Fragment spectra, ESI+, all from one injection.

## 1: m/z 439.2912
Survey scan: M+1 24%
- very strong, above 60% of base peak: 70.0650 [C4H8N+]
- medium, 5-25%: 86.0963 [C5H12N+], 98.0600 [C5H8NO+], 183.1491 [C10H19N2O+], 229.1546 [C11H21N2O3+], 326.2070 [C16H28N3O4+ loss of C6H11NO]
- weak, below 5%: 72.0807, 126.0553, 211.1441
Call: Likely formula C22H38N4O5 ([M+H]+, ion C22H39N4O5+). Likely class: Polypeptides. (p = 1.00). Retention 1.7 min. Energy setting: 50.
Structure candidates for C22H38N4O5 [M+H]+, most likely first: CC(C)CC(N)C(=O)N1CCCC1C(=O)N1CCCC1C(=O)NC(CC(C)C)C(=O)O, p=4%; CCC(C)C(NC(=O)C1CCCN1C(=O)C1CCCN1C(=O)C(N)CC(C)C)C(=O)O (in silico), p=4%; CCC(C)C(N)C(=O)N1CCCC1C(=O)N1CCCC1C(=O)NC(C(=O)O)C(C)CC (in silico), p=3%; CCC(C)C(N)C(=O)N1CCCC1C(=O)N1CCCC1C(=O)NC(CC(C)C)C(=O)O (in silico), p=3%; other, p=86%

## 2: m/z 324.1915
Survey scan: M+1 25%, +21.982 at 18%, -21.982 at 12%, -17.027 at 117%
- very strong, above 60% of base peak: 70.0650 [C4H8N+], 72.0807 [C4H10N+], 86.0964 [C5H12N+]
- medium, 5-25%: 55.0542 [C4H7+], 66.0218, 69.0700 [C5H9+], 84.0445 [C4H6NO+], 84.0809 [C5H10N+], 137.0707 [C7H9N2O+ loss of C9H17NO3], 165.1035, 183.1491 [C10H19N2O+ loss of C6H7NO3], 197.1288 [C10H17N2O2+ loss of C6H9NO2], 211.1469, 269.7794
- weak, below 5%: 96.0438 [C5H6NO+]
Call: Best ion formula, uncertain: C16H26N3O4+. (p = 0.53). Retention 1.7 min. Energy setting: 50.

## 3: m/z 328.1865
- very strong, above 60% of base peak: 70.0650 [C4H8N+]
- medium, 5-25%: 72.0807 [C4H10N+], 86.0963 [C5H12N+], 169.1334 [C9H17N2O+ loss of C6H9NO4], 183.1490 [C10H19N2O+ loss of C5H7NO4]
Call: Likely formula C15H25N3O5 ([M+H]+, ion C15H26N3O5+). (p = 0.97). Retention 1.7 min. Energy setting: 50.
Structure candidates for C15H25N3O5 [M+H]+, most likely first: CC(C)C(NC(=O)C1CCCN1)C(=O)N1CC(O)CC1C(=O)O (in silico), p=12%; other, p=88%

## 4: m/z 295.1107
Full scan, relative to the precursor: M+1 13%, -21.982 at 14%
- very strong, above 60% of base peak: 120.0807 [C8H10N+ loss of C6H9NO3S], 231.1124 [C13H15N2O2+ loss of CH4OS]
- strong, 25-60%: 91.0541 [C7H7+]
- medium, 5-25%: 84.0444 [C4H6NO+], 86.0967 [C5H12N+], 95.0606 [C5H7N2+], 103.0544 [C8H7+ loss of C6H12N2O3S], 130.0653 [C9H8N+ loss of C5H11NO3S], 136.0753 [C8H10NO+ loss of C6H9NO2S], 136.0871, 175.0870 [C10H11N2O+ loss of C4H8O2S], 186.0915 [C12H12NO+ loss of C2H7NO2S], 203.1171 [C12H15N2O+ loss of C2H4O2S]
- weak, below 5%: 182.8126
Call: Likely formula C14H18N2O3S ([M+H]+, ion C14H19N2O3S+). Likely class: Carboxylic acids and derivatives. (p = 0.95). Retention 1.7 min. Energy setting: 50.

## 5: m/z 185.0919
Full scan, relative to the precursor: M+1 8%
- very strong, above 60% of base peak: 86.0599 [C4H8NO+ loss of C4H5NO2], 185.0918 [C8H13N2O3+ (precursor)]
- strong, 25-60%: 44.0494 [C2H6N+ loss of C6H7NO3], 70.0651 [C4H8N+ loss of C4H5NO3], 72.0807 [C4H10N+ loss of C4H3NO3], 86.0963 [C5H12N+ loss of C3HNO3], 114.0549 [C5H8NO2+ loss of C3H5NO]
- medium, 5-25%: 60.0442 [C2H6NO+ loss of C6H7NO2], 68.0494 [C4H6N+ loss of C4H7NO3], 69.0697 [C5H9+ loss of C3H4N2O3], 72.0443 [C3H6NO+ loss of C5H7NO2], 94.0650 [C6H8N+ loss of C2H5NO3], 98.0597 [C5H8NO+ loss of C3H5NO2], 111.0551 [C5H7N2O+ loss of C3H6O2], 111.0913 [C6H11N2+ loss of C2H2O3], 157.0969 [C7H13N2O2+ loss of CO]
- weak, below 5%: 58.0650 [C3H8N+ loss of C5H5NO3], 139.0864 [C7H11N2O+ loss of CH2O2]
Call: Ion formula C8H13N2O3+; adduct and structure open. Likely class: Carboxylic acids and derivatives. (p = 0.99). Retention 1.7 min. Energy setting: 50.
Structure candidates for C8H12N2O3 [M+H]+, most likely first: S,R,R-cyclo(Ala, OHPro), CC1N=C(O)C2CC(O)CN2C1=O, p=33%; CN1CC(=O)N2CC(O)CC2C1=O, p=6%; O=C1NC(CO)C(=O)N2CCCC12, p=5%; other, p=56%

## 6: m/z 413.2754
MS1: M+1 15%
- very strong, above 60% of base peak: 70.0650 [C4H8N+]
- strong, 25-60%: 72.0807 [C4H10N+], 169.1334 [C9H17N2O+]
- medium, 5-25%: 120.0805 [C8H10N+], 121.0844, 171.1493 [C9H19N2O+], 197.1282 [C10H17N2O2+], 199.1442 [C10H19N2O2+]
- weak, below 5%: 55.0542, 116.0709 [C5H10NO2+]
Call: Likely formula C20H36N4O5 ([M+H]+, ion C20H37N4O5+). Likely class: Polypeptides. (p = 0.99). Retention 1.7 min. Energy setting: 50.
Structure candidates for C20H36N4O5 [M+H]+, most likely first: CC(C)C(NC(=O)C(NC(=O)C(NC(=O)C1CCCN1)C(C)C)C(C)C)C(=O)O (in silico), p=20%; other, p=80%

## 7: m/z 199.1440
- very strong, above 60% of base peak: 86.0963 [C5H12N+ loss of C5H7NO2], 121.0759 [C7H9N2+ loss of C3H10O2], 163.0865
- strong, 25-60%: 70.0651 [C4H8N+ loss of C6H11NO2], 72.0807 [C4H10N+ loss of C6H9NO2], 135.0916 [C8H11N2+ loss of C2H8O2], 181.0968
- medium, 5-25%: 61.0283 [C2H5O2+ loss of C8H14N2], 66.0337 [C4H4N+ loss of C6H15NO2], 69.0698 [C5H9+ loss of C5H10N2O2], 108.0680, 109.0760 [C6H9N2+ loss of C4H10O2], 125.0708 [C6H9N2O+ loss of C4H10O], 133.0759 [C8H9N2+ loss of C2H10O2], 137.0709 [C7H9N2O+ loss of C3H10O], 145.0755, 153.1020 [C8H13N2O+ loss of C2H6O], 153.1380 [C9H17N2+ loss of CH2O2]
Call: Ion formula C10H19N2O2+; adduct and structure open. (p = 0.99). Retention 1.8 min. Energy setting: 50.

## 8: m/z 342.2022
- very strong, above 60% of base peak: 70.0651 [C4H8N+]
- medium, 5-25%: 86.0964 [C5H12N+], 183.1491 [C10H19N2O+ loss of C6H9NO4]
Call: Likely formula C16H27N3O5 ([M+H]+, ion C16H28N3O5+). (p = 0.98). Retention 1.8 min. Energy setting: 50.

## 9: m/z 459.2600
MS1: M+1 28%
- very strong, above 60% of base peak: 70.0650 [C4H8N+]
- medium, 5-25%: 72.0806 [C4H10N+], 98.0603 [C5H8NO+], 169.1340 [C9H17N2O+], 263.1394 [C14H19N2O3+ loss of C10H16N2O2], 360.1912 [C19H26N3O4+ loss of C5H9NO]
- weak, below 5%: 86.0965, 197.1297
Call: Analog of Val-pro-pro (CC(C)C(N)C(=O)N1CCCC1C(=O)N1CCCC1C(=O)O); mass difference +147.0684, +C9H9NO. That gives C24H34N4O5 ([M+H]+). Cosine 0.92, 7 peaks. Retention 1.8 min. Energy setting: 50.

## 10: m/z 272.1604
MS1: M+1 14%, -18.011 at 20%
- very strong, above 60% of base peak: 70.0651 [C4H8N+]
- strong, 25-60%: 113.0708 [C5H9N2O+ loss of C7H13NO3]
- medium, 5-25%: 125.0712 [C6H9N2O+ loss of C6H13NO3], 141.0657 [C6H9N2O2+ loss of C6H13NO2], 209.1286 [C11H17N2O2+ loss of CH5NO2]
- weak, below 5%: 86.0969, 229.1553 [C11H21N2O3+ loss of HNCO]
Call: Likely formula C12H21N3O4 ([M+H]+, ion C12H22N3O4+). (p = 1.00). Retention 1.8 min. Energy setting: 50.
Structure candidates for C12H21N3O4 [M+H]+, most likely first: CCC(C)C(NC(=O)C1CCCN1C(N)=O)C(=O)O (in silico), p=14%; CC(C)CC(NC(=O)C1CCCN1C(N)=O)C(=O)O (in silico), p=3%; other, p=83%

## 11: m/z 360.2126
- very strong, above 60% of base peak: 70.0650 [C4H8N+]
- strong, 25-60%: 72.0807 [C4H10N+], 84.0443 [C4H6NO+], 86.0963 [C5H12N+]
- medium, 5-25%: 56.0494 [C3H6N+], 61.0105, 102.0552 [C4H8NO2+], 104.0527, 133.0322, 150.0583, 153.1025 [C8H13N2O+], 183.1125 [C9H15N2O2+ loss of C7H15NO4], 263.1407
- weak, below 5%: 55.0542, 120.0811 [C8H10N+], 138.0914, 201.1047, 201.1252
Call: Likely formula C16H29N3O6 ([M+H]+, ion C16H30N3O6+). (p = 0.90). Retention 1.8 min. Energy setting: 50.

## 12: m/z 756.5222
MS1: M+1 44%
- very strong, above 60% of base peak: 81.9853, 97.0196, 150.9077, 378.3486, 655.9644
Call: No annotation. Retention 1.8 min. Energy setting: 50.

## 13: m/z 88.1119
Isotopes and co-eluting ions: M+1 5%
- very strong, above 60% of base peak: 43.0542 [C3H7+ loss of C2H7N]
- strong, 25-60%: 41.0385 [C3H5+ loss of C2H9N], 71.0854 [C5H11+ loss of NH3], 88.1120 [C5H14N+ (precursor)]
- medium, 5-25%: 42.0337
Call: Ion formula C5H14N+; adduct and structure open. Likely class: Organonitrogen compounds. (p = 1.00). Retention 1.8 min. Energy setting: 50.

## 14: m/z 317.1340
- very strong, above 60% of base peak: 72.0807 [C4H10N+]
- medium, 5-25%: 55.0543 [C4H7+], 73.0839, 84.0443 [C4H6NO+], 86.0966 [C5H12N+], 102.0551 [C4H8NO2+], 105.0701 [C8H9+], 171.1494 [C9H19N2O+ loss of C4H2O6], 172.1525
- weak, below 5%: 56.0575, 130.0496 [C5H8NO3+ loss of C8H13NO4], 142.0862 [C7H12NO2+ loss of C6H9NO5], 148.0604 [C5H10NO4+ loss of C8H11NO3]
Call: Likely formula C13H20N2O7 ([M+H]+, ion C13H21N2O7+). Likely class: Carboxylic acids and derivatives. (p = 0.99). Retention 1.8 min. Energy setting: 50.

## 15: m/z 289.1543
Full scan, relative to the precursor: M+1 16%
- very strong, above 60% of base peak: 70.0651 [C4H8N+]
- strong, 25-60%: 146.0964 [C10H12N+ loss of C6H9NO3], 158.0600 [C10H8NO+ loss of C6H13NO2], 192.1020 [C11H14NO2+ loss of C5H7NO]
- medium, 5-25%: 105.0698 [C8H9+ loss of C8H12N2O3], 120.0808 [C8H10N+ loss of C8H11NO3], 130.0652 [C9H8N+ loss of C7H13NO3], 132.0441 [C8H6NO+ loss of C8H15NO2], 160.0756 [C10H10NO+ loss of C6H11NO2], 243.1492 [C15H19N2O+ loss of CH2O2], 289.1549 [C16H21N2O3+ (precursor)]
- weak, below 5%: 96.0808, 103.0543, 144.1018 [C7H14NO2+ loss of C9H7NO], 146.0604
Call: Likely formula C16H20N2O3 ([M+H]+, ion C16H21N2O3+). (p = 0.93). Retention 1.9 min. Energy setting: 50.

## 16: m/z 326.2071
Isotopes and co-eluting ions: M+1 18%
- very strong, above 60% of base peak: 70.0650 [C4H8N+]
- medium, 5-25%: 86.0964 [C5H12N+], 125.0708 [C6H9N2O+], 183.1492 [C10H19N2O+ loss of C6H9NO3], 229.1545 [C11H21N2O3+ loss of C5H7NO]
- weak, below 5%: 116.0705
Call: Likely formula C16H27N3O4 ([M+H]+, ion C16H28N3O4+). (p = 0.99). Retention 1.9 min. Energy setting: 50.
Structure candidates for C16H27N3O4 [M+H]+, most likely first: Pro-Ile-Pro, CCC(C)C(NC(=O)C1CCCN1)C(=O)N1CCCC1C(=O)O, p=16%; Ile-Pro-Pro, CCC(C)C(N)C(=O)N1CCCC1C(=O)N1CCCC1C(=O)O, p=8%; Pro-Leu-Pro, CC(C)CC(NC(=O)C1CCCN1)C(=O)N1CCCC1C(=O)O, p=7%; other, p=69%

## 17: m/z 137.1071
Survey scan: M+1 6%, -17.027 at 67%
- very strong, above 60% of base peak: 137.1072 [C8H13N2+ (precursor)]
- weak, below 5%: 41.0386 [C3H5+ loss of C5H8N2], 42.0337 [C2H4N+ loss of C6H9N], 55.0541 [C4H7+ loss of C4H6N2], 69.0697 [C5H9+ loss of C3H4N2], 81.0575, 96.0807 [C6H10N+ loss of C2H3N], 122.0835 [C7H10N2+•]
Call: Ion formula C8H13N2+; adduct and structure open. Likely class: Diazines. (p = 1.00). Retention 1.9 min. Energy setting: 50.

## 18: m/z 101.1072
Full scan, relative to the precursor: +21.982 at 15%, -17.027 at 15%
- very strong, above 60% of base peak: 101.1072 [C5H13N2+ (precursor)]
- strong, 25-60%: 84.0806 [C5H10N+ loss of NH3]
- medium, 5-25%: 42.0337 [C2H4N+ loss of C3H9N], 57.0698 [C4H9+ loss of CH4N2], 72.0680
- weak, below 5%: 41.0385 [C3H5+ loss of C2H8N2], 42.9723, 43.0541 [C3H7+ loss of C2H6N2], 55.0541 [C4H7+ loss of CH6N2], 56.0495 [C3H6N+ loss of C2H7N], 59.0602 [C2H7N2+ loss of C3H6], 71.0604 [C3H7N2+ loss of C2H6]
Call: Likely formula C5H12N2 ([M+H]+, ion C5H13N2+). Likely class: Organonitrogen compounds. (p = 0.99). Retention 1.9 min. Energy setting: 50.
Structure candidates for C5H12N2 [M+H]+, most likely first: pentanimidamide, CCCCC(=N)N, p=48%; 2-methylbutanimidamide, CCC(C)C(=N)N, p=3%; other, p=49%

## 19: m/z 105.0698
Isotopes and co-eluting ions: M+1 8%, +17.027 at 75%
- very strong, above 60% of base peak: 105.0698 [C8H9+ (precursor)]
- medium, 5-25%: 77.0385 [C6H5+ loss of C2H4], 79.0541 [C6H7+ loss of C2H2], 95.0491, 103.0541
- weak, below 5%: 42.0338
Call: Ion formula C8H9+; adduct and structure open. May be an in-source fragment. (p = 1.00). Retention 1.9 min. Energy setting: 50.

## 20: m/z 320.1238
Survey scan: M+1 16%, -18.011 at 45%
- very strong, above 60% of base peak: 146.0599 [C9H8NO+ loss of C6H10N2O4]
- medium, 5-25%: 56.0497 [C3H6N+], 85.0399 [C3H5N2O+], 86.0961 [C5H12N+], 128.0494 [C9H6N+ loss of C6H12N2O5], 130.0654 [C9H8N+ loss of C6H10N2O5], 132.0441 [C8H6NO+ loss of C7H12N2O4], 145.0762 [C9H9N2+ loss of C6H9NO5], 156.0439 [C10H6NO+ loss of C5H12N2O4], 158.0599 [C10H8NO+ loss of C5H10N2O4], 173.0707 [C10H9N2O+ loss of C5H9NO4], 185.0714 [C11H9N2O+ loss of C4H9NO4], 258.0885
- weak, below 5%: 61.0107, 74.0602 [C3H8NO+], 118.0652 [C8H8N+], 157.0760 [C10H9N2+ loss of C5H9NO5], 212.0821 [C12H10N3O+ loss of C3H8O4]
Call: Likely formula C15H17N3O5 ([M+H]+, ion C15H18N3O5+). (p = 0.94). Retention 1.9 min. Energy setting: 50.

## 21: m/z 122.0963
- very strong, above 60% of base peak: 56.0494 [C3H6N+ loss of C5H6], 105.0698 [C8H9+ loss of NH3]
- strong, 25-60%: 57.0334, 104.0705
- weak, below 5%: 41.0386, 74.0601, 79.0541 [C6H7+ loss of C2H5N], 87.0440
Call: Ion formula C8H12N+; adduct and structure open. (p = 0.99). Retention 1.9 min. Energy setting: 50.
Structure candidates for C8H11N [M+H]+, most likely first: Phenethylamine, NCCc1ccccc1, p=26%; other, p=74%

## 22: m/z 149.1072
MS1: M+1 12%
- very strong, above 60% of base peak: 149.1072 [C9H13N2+ (precursor)]
- medium, 5-25%: 80.0494 [C5H6N+ loss of C4H7N]
- weak, below 5%: 62.0463, 65.0597, 103.0543 [C8H7+ loss of CH6N2], 107.0604 [C6H7N2+ loss of C3H6], 121.0758 [C7H9N2+ loss of C2H4], 139.0863
Call: Ion formula C9H13N2+; adduct and structure open. (p = 0.99). Retention 1.9 min. Energy setting: 50.

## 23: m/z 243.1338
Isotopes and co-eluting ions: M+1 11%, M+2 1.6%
- very strong, above 60% of base peak: 84.0443 [C4H6NO+ loss of C7H13NO3], 86.0964 [C5H12N+ loss of C6H7NO4]
- medium, 5-25%: 132.1018 [C6H14NO2+ loss of C5H5NO2], 197.1285 [C10H17N2O2+ loss of CH2O2]
- weak, below 5%: 56.0494 [C3H6N+ loss of C8H13NO4], 69.0696, 129.0659
Call: Ion formula C11H19N2O4+; adduct and structure open. Likely class: Carboxylic acids and derivatives. (p = 1.00). Retention 1.9 min. Energy setting: 50.

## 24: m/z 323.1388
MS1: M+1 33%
- very strong, above 60% of base peak: 130.0648 [C9H8N+ loss of C10H11NO3], 158.0603 [C10H8NO+ loss of C9H11NO2], 277.1335 [C18H17N2O+ loss of CH2O2]
- strong, 25-60%: 105.0700 [C8H9+], 119.0726 [C8H9N+•], 144.0804 [C10H10N+ loss of C9H9NO3], 323.1418 [C19H19N2O3+ (precursor)]
- medium, 5-25%: 74.0238 [C2H4NO2+], 91.0540 [C7H7+], 132.0446 [C8H6NO+ loss of C11H13NO2], 132.0806 [C9H10N+ loss of C10H9NO3], 145.0888 [C10H11N+•], 160.0760 [C10H10NO+ loss of C9H9NO2], 164.1178, 178.0855 [C10H12NO2+ loss of C9H7NO], 178.1338, 259.1248, 260.1069 [C18H14NO+ loss of CH5NO2]
Call: Likely formula C19H18N2O3 ([M+H]+, ion C19H19N2O3+). (p = 0.80). Retention 1.9 min. Energy setting: 50.

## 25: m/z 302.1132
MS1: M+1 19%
- very strong, above 60% of base peak: 146.0600 [C9H8NO+ loss of C6H8N2O3]
- strong, 25-60%: 132.0443 [C8H6NO+ loss of C7H10N2O3]
- medium, 5-25%: 56.0495 [C3H6N+], 74.0601 [C3H8NO+], 85.0394 [C3H5N2O+], 97.0396 [C4H5N2O+], 128.0492 [C9H6N+ loss of C6H10N2O4], 130.0650 [C9H8N+ loss of C6H8N2O4], 145.0760 [C9H9N2+ loss of C6H7NO4], 156.0441 [C10H6NO+ loss of C5H10N2O3], 158.0606 [C10H8NO+ loss of C5H8N2O3], 173.0709 [C10H9N2O+ loss of C5H7NO3], 174.0551 [C10H8NO2+ loss of C5H8N2O2], 185.0710 [C11H9N2O+ loss of C4H7NO3], 211.0861 [C13H11N2O+ loss of C2H5NO3], 212.0816 [C12H10N3O+ loss of C3H6O3], 230.0923 [C12H12N3O2+ loss of C3H4O2], 258.0868 [C13H12N3O3+ loss of C2H4O]
Call: Likely formula C15H15N3O4 ([M+H]+, ion C15H16N3O4+). (p = 0.87). Retention 1.9 min. Energy setting: 50.

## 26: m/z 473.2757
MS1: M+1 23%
- very strong, above 60% of base peak: 70.0650 [C4H8N+]
- medium, 5-25%: 86.0963 [C5H12N+], 120.0808 [C8H10N+], 217.1334 [C13H17N2O+], 229.1547 [C11H21N2O3+]
Call: Ion formula C25H37N4O5+; adduct and structure open. Likely class: Polypeptides. (p = 0.94). Retention 1.9 min. Energy setting: 50.

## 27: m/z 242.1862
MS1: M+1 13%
- very strong, above 60% of base peak: 70.0650 [C4H8N+ loss of C8H16N2O2]
- strong, 25-60%: 71.0683, 84.0443 [C4H6NO+ loss of C8H18N2O], 84.0807 [C5H10N+ loss of C7H14N2O2], 86.0963 [C5H12N+ loss of C7H12N2O2], 225.1599 [C12H21N2O2+ loss of NH3]
- medium, 5-25%: 69.0698 [C5H9+ loss of C7H15N3O2], 85.0396 [C3H5N2O+ loss of C9H19NO], 96.0810 [C6H10N+ loss of C6H14N2O2], 112.0759 [C6H10NO+ loss of C6H14N2O], 113.0346 [C4H5N2O2+ loss of C8H19N], 113.1072 [C6H13N2+ loss of C6H11NO2], 132.1020 [C6H14NO2+ loss of C6H10N2], 141.1021 [C7H13N2O+ loss of C5H11NO], 152.1433 [C10H18N+ loss of C2H6N2O2], 197.1646 [C11H21N2O+ loss of CH3NO], 242.1872 [C12H24N3O2+ (precursor)]
- weak, below 5%: 129.1024 [C6H13N2O+ loss of C6H11NO]
Call: Ion formula C12H24N3O2+; adduct and structure open. (p = 0.98). Retention 1.9 min. Energy setting: 50.
Structure candidates for C12H23N3O2 [M+H]+, most likely first: 3-(4-aminobutyl)-6-(2-methylpropyl)piperazine-2,5-dione, CC(C)CC1NC(=O)C(CCCCN)NC1=O, p=34%; 3-(4-aminobutyl)-6-[(2S)-butan-2-yl]piperazine-2,5-dione, CCC(C)C1NC(=O)C(CCCCN)NC1=O (in silico), p=12%; other, p=54%

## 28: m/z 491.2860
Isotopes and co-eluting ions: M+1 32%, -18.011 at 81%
- very strong, above 60% of base peak: 70.0650 [C4H8N+]
- medium, 5-25%: 72.0805 [C4H10N+], 136.0756 [C8H10NO+], 229.1546 [C11H21N2O3+], 279.1352
- weak, below 5%: 86.0966
Call: Likely formula C25H38N4O6 ([M+H]+, ion C25H39N4O6+). Likely class: Polypeptides. (p = 0.99). Retention 2.0 min. Energy setting: 50.
Structure candidates for C25H38N4O6 [M+H]+, most likely first: CC(C)CC(NC(=O)C(N)C(C)C)C(=O)N1CCCC1C(=O)NC(Cc1ccc(O)cc1)C(=O)O (in silico), p=7%; CCC(C)C(NC(=O)C(N)C(C)C)C(=O)N1CCCC1C(=O)NC(Cc1ccc(O)cc1)C(=O)O (in silico), p=5%; other, p=88%

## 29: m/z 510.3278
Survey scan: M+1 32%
- very strong, above 60% of base peak: 70.0651 [C4H8N+]
- strong, 25-60%: 72.0808 [C4H10N+], 213.1236 [C10H17N2O3+]
- medium, 5-25%: 116.0708 [C5H10NO2+], 171.1492 [C9H19N2O+], 199.1455
- weak, below 5%: 55.0543
Call: Ion formula C25H44N5O6+; adduct and structure open. (p = 1.00). Retention 2.0 min. Energy setting: 50.

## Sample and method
Mass spectrometer: Thermo Orbitrap Exploris 240
Run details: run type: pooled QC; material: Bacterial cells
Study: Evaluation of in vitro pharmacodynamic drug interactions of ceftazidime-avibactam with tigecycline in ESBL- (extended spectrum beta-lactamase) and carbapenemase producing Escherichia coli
